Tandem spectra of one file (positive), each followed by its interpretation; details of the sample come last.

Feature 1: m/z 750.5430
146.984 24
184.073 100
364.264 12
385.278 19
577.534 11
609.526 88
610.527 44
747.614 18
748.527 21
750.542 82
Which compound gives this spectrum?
The ion is C43H77NO7P+. Likely class: Glycerophospholipids. It comes off at 696 s.
Annotated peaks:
750.542 C43H77NO7P+ precursor
184.073 C5H15NO4P+
146.984 C4H4O4P+

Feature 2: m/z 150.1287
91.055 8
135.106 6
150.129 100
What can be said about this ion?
The ion is C10H16N+. It comes off at 683 s.
Annotated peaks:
150.129 C10H16N+ precursor
91.055 C7H7+ (loss of C3H9N)

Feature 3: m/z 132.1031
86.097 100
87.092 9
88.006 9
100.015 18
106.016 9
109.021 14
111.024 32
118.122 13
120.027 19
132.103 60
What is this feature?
C6H14NO2+; most likely C6H13NO2 as [M+H]+. No structure assigned. Likely class: Carboxylic acids and derivatives. It comes off at 645 s.
Possible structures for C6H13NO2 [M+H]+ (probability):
Leucine, CC(C)CC(N)C(=O)O 14%
Isoleucine, CCC(C)C(N)C(=O)O 4%
something else 82%
Annotated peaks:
132.103 C6H14NO2+ precursor
86.097 C5H12N+ (loss of CH2O2)

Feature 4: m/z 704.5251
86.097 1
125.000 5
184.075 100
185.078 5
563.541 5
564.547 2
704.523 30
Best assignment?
Level 3: PC 30:1 | C38H74NO8P | [M+H]+. It comes off at 660 s.
Annotated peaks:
704.523 C38H75NO8P+ precursor
125.000 C2H6O4P+

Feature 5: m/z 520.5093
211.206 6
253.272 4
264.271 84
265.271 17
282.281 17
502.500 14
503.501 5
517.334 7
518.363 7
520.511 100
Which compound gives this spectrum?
The ion is C34H66NO2+. It comes off at 728 s.
Annotated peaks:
520.511 C34H66NO2+ precursor
502.500 C34H64NO+ (loss of H2O)
282.281 C18H36NO+
264.271 C18H34N+
211.206 C14H27O+

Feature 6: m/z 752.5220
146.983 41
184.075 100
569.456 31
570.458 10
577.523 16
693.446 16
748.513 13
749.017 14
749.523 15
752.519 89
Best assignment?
The ion is C40H76NNaO8P+. Another ion of the same compound would help confirm this. It comes off at 640 s.
Annotated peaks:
752.519 C40H76NNaO8P+ precursor
693.446 C37H67NaO8P+ (loss of C3H9N)
146.983 C2H5NaO4P+

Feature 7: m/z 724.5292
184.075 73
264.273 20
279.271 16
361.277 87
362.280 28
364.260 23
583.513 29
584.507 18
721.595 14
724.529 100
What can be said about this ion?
The ion is C41H75NO7P+. Likely class: Glycerophospholipids. It comes off at 696 s.
Annotated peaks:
724.529 C41H75NO7P+ precursor
584.507 C38H66NO3+ (loss of C3H9O4P)
583.513 C39H67O3+ (loss of C2H8NO4P)
364.260 C18H39NO4P+
361.277 C23H37O3+
279.271 C19H35O+
264.273 C18H34N+

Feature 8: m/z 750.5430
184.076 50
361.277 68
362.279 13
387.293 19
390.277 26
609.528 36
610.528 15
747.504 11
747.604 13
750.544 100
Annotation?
The ion is C43H77NO7P+. Likely class: Glycerophospholipids. It comes off at 715 s.
Annotated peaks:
750.544 C43H77NO7P+ precursor
609.528 C41H69O3+ (loss of C2H8NO4P)
387.293 C25H39O3+
361.277 C23H37O3+

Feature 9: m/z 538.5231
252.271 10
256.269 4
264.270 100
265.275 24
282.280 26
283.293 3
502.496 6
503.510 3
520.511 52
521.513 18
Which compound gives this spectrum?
Cer 18:1;O2/16:0, C34H67NO3, [M+H]+; ceramide by its class-specific fragments. Double-bond positions are not determined. It comes off at 722 s.
Annotated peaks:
520.511 C34H66NO2+ (loss of H2O)
502.496 C34H64NO+ (loss of 2 H2O)
282.280 C18H36NO+
264.270 C18H34N+
252.271 C17H34N+

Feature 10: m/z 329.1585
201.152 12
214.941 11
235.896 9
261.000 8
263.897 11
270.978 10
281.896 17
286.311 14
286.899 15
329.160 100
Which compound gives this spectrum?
Unknown. It comes off at 741 s.

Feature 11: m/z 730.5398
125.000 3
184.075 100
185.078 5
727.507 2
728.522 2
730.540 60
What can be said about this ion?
phosphatidylcholine; PC 32:2; C40H76NO8P; [M+H]+. It comes off at 642 s.

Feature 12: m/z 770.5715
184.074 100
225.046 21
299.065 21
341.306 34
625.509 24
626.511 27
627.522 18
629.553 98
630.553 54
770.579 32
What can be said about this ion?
The ion is C43H81NO8P+. Likely class: Glycerophospholipids. It comes off at 652 s.
Annotated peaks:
770.579 C43H81NO8P+ precursor
630.553 C40H72NO4+ (loss of C3H9O4P)
629.553 C41H73O4+ (loss of C2H8NO4P)
341.306 C21H41O3+
184.074 C5H15NO4P+

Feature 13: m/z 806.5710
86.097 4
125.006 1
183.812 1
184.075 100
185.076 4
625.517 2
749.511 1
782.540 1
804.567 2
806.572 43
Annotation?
Lipid: PC 38:6 (C46H80NO8P, [M+H]+). It comes off at 756 s.

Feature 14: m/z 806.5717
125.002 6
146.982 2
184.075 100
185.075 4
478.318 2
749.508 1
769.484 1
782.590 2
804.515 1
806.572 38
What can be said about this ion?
phosphatidylcholine; PC 38:6; C46H80NO8P; [M+H]+. It comes off at 761 s.
Annotated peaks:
806.572 C46H81NO8P+ precursor
125.002 C2H6O4P+

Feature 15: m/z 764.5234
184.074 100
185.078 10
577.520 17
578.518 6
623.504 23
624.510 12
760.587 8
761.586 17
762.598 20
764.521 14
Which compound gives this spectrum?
The ion is C43H75NO8P+. Likely class: Glycerophospholipids. It comes off at 657 s.
Annotated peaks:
764.521 C43H75NO8P+ precursor
578.518 C36H68NO4+ (loss of C7H7O4P)
184.074 C5H15NO4P+

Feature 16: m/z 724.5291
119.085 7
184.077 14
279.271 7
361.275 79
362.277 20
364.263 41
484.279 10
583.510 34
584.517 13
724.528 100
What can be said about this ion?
The ion is C41H75NO7P+. Likely class: Glycerophospholipids. It comes off at 712 s.
Annotated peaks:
724.528 C41H75NO7P+ precursor
584.517 C35H71NO3P+ (loss of C6H4O4)
583.510 C39H67O3+ (loss of C2H8NO4P)
361.275 C23H37O3+
279.271 C19H35O+
119.085 C9H11+

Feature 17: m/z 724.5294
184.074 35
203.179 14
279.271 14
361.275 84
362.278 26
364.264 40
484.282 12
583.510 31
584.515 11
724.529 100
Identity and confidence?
The ion is C41H75NO7P+. Likely class: Glycerophospholipids. It comes off at 714 s.
Annotated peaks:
724.529 C41H75NO7P+ precursor
583.510 C39H67O3+ (loss of C2H8NO4P)
484.282 C25H43NO6P+
361.275 C23H37O3+
279.271 C19H35O+
203.179 C15H23+
184.074 C5H15NO4P+

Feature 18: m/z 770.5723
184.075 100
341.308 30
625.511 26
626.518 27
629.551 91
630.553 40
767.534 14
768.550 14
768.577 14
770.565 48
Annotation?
The ion is C43H81NO8P+. Likely class: Glycerophospholipids. It comes off at 653 s.
Annotated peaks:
770.565 C43H81NO8P+ precursor
629.551 C41H73O4+ (loss of C2H8NO4P)
341.308 C21H41O3+

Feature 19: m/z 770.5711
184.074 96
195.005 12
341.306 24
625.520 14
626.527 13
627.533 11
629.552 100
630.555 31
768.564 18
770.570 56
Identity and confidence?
The ion is C43H81NO8P+. Likely class: Glycerophospholipids. It comes off at 661 s.
Annotated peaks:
770.570 C43H81NO8P+ precursor
629.552 C41H73O4+ (loss of C2H8NO4P)
626.527 C37H73NO4P+ (loss of C6H8O4)
341.306 C21H41O3+
195.005 C5H8O6P+
184.074 C5H15NO4P+

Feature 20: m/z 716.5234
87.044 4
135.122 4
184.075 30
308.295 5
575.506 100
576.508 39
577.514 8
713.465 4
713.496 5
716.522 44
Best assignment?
The ion is C39H75NO8P+. It comes off at 676 s.
Annotated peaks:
716.522 C39H75NO8P+ precursor
575.506 C37H67O4+ (loss of C2H8NO4P)
308.295 C20H38NO+
87.044 C4H7O2+

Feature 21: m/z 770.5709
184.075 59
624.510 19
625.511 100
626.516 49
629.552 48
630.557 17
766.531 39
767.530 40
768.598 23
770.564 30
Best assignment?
The ion is C43H81NO8P+. Likely class: Glycerophospholipids. It comes off at 649 s.
Annotated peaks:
629.552 C41H73O4+ (loss of C2H8NO4P)
624.510 C37H71NO4P+ (loss of C6H10O4)

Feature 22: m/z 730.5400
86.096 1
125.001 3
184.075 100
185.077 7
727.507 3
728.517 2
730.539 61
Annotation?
Fragments are those of a phosphatidylcholine. Mass fits PC 32:2, C40H76NO8P, as [M+H]+. It comes off at 640 s.

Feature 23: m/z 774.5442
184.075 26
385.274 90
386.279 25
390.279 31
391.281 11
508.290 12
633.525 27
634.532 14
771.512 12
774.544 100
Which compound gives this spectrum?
The ion is C45H77NO7P+. Likely class: Glycerophospholipids. It comes off at 679 s.
Annotated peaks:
774.544 C45H77NO7P+ precursor
634.532 C39H73NO3P+ (loss of C6H4O4)
508.290 C27H43NO6P+

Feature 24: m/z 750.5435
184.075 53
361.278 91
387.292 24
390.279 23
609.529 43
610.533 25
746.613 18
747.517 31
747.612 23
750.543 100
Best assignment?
The ion is C43H77NO7P+. Likely class: Glycerophospholipids. It comes off at 709 s.
Annotated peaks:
750.543 C43H77NO7P+ precursor
610.533 C37H73NO3P+ (loss of C6H4O4)
609.529 C41H69O3+ (loss of C2H8NO4P)
387.292 C25H39O3+
361.278 C23H37O3+

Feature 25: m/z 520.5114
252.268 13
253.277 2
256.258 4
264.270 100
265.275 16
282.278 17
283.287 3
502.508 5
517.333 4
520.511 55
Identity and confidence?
The ion is C34H66NO2+. Likely class: Sphingolipids. It comes off at 725 s.
Annotated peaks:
520.511 C34H66NO2+ precursor
282.278 C18H36NO+
264.270 C18H34N+
252.268 C17H34N+

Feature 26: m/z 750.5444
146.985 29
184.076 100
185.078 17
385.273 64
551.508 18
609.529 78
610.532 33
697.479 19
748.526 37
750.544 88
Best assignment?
The ion is C43H77NO7P+. Likely class: Glycerophospholipids. It comes off at 691 s.
Annotated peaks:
750.544 C43H77NO7P+ precursor
609.529 C41H69O3+ (loss of C2H8NO4P)
551.508 C35H67O4+ (loss of C8H10NO3P)
146.985 C4H4O4P+

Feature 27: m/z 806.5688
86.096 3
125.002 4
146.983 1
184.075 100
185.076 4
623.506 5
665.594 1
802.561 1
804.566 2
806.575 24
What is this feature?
phosphatidylcholine; PC 38:6; C46H80NO8P; [M+H]+. It comes off at 732 s.
Annotated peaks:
806.575 C46H81NO8P+ precursor
125.002 C2H6O4P+

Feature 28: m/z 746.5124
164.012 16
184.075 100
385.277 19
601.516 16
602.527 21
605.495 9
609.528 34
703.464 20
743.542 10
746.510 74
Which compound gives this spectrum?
The ion is C41H74NNaO7P+. Likely class: Glycerophospholipids. Another ion of the same compound would help confirm this. It comes off at 701 s.
Annotated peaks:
746.510 C41H74NNaO7P+ precursor
703.464 C39H69NaO7P+ (loss of C2H5N)
609.528 C39H70NaO3+ (loss of C2H4NO4P)

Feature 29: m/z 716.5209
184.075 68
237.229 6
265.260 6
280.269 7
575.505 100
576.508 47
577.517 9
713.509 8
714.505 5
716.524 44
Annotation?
The ion is C39H75NO8P+. Likely class: Glycerophospholipids. It comes off at 674 s.
Annotated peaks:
716.524 C39H75NO8P+ precursor
575.505 C37H67O4+ (loss of C2H8NO4P)

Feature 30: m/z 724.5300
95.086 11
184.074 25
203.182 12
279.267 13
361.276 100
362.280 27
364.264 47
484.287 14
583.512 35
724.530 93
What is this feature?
The ion is C41H75NO7P+. Likely class: Glycerophospholipids. It comes off at 709 s.
Annotated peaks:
724.530 C41H75NO7P+ precursor
583.512 C39H67O3+ (loss of C2H8NO4P)
484.287 C25H43NO6P+
361.276 C23H37O3+
279.267 C19H35O+
203.182 C15H23+
184.074 C5H15NO4P+
95.086 C7H11+

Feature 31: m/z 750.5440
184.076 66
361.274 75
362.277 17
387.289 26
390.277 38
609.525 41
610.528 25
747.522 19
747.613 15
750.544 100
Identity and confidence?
The ion is C43H77NO7P+. Likely class: Glycerophospholipids. It comes off at 714 s.
Annotated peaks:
750.544 C43H77NO7P+ precursor
387.289 C25H39O3+
361.274 C23H37O3+

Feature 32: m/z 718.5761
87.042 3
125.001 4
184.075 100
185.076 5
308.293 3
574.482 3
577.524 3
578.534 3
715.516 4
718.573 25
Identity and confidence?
[M+H]+ of PC O-32:1, C40H80NO7P (rule-based lipid annotation). It comes off at 661 s.

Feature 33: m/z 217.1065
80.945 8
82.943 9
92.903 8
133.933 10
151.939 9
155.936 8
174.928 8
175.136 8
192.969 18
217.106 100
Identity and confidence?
Not annotated. It comes off at 755 s.

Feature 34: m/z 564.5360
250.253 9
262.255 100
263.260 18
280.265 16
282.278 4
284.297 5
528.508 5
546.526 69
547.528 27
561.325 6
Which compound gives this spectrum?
C36H70NO3+; most likely C36H69NO3 as [M+H]+. No structure assigned. Likely class: Sphingolipids. It comes off at 732 s.
Annotated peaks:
546.526 C36H68NO2+ (loss of H2O)
284.297 C18H38NO+
282.278 C18H36NO+
280.265 C18H34NO+
262.255 C18H32N+
250.253 C17H32N+

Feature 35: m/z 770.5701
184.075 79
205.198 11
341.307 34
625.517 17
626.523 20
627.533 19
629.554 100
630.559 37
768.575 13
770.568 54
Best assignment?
The ion is C43H81NO8P+. Likely class: Glycerophospholipids. It comes off at 656 s.
Annotated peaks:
770.568 C43H81NO8P+ precursor
629.554 C41H73O4+ (loss of C2H8NO4P)
341.307 C21H41O3+
205.198 C15H25+

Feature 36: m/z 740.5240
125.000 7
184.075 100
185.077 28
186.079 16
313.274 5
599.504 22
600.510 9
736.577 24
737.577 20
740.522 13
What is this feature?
The ion is C41H75NO8P+. Likely class: Glycerophospholipids. It comes off at 662 s.
Annotated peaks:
740.522 C41H75NO8P+ precursor
600.510 C35H71NO4P+ (loss of C6H4O4)
599.504 C39H67O4+ (loss of C2H8NO4P)
313.274 C19H37O3+
125.000 C2H6O4P+

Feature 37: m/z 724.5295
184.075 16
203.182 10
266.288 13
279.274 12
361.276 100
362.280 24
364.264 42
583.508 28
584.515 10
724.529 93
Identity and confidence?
The ion is C41H75NO7P+. Likely class: Glycerophospholipids. It comes off at 699 s.
Annotated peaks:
724.529 C41H75NO7P+ precursor
584.515 C35H71NO3P+ (loss of C6H4O4)
361.276 C23H37O3+
266.288 C18H36N+
203.182 C15H23+

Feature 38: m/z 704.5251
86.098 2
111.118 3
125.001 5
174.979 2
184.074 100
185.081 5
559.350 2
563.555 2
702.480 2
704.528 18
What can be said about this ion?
PC 30:1, C38H74NO8P, [M+H]+; phosphatidylcholine by its class-specific fragments. It comes off at 694 s.
Annotated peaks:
704.528 C38H75NO8P+ precursor
185.081 C9H13O4+
184.074 C5H15NO4P+
125.001 C2H6O4P+

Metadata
Source: Mus musculus
Mass spectrometer: Bruker impact HD (Q-TOF)
Preparation in this study: Untargeted LC-MS/MS on a Bruker impact HD Q-TOF of extracts from maternal and fetal tissues, serum, urine, feces and cecal content.
This injection: time: embryonic day 17.5; material: fetal brain
Study: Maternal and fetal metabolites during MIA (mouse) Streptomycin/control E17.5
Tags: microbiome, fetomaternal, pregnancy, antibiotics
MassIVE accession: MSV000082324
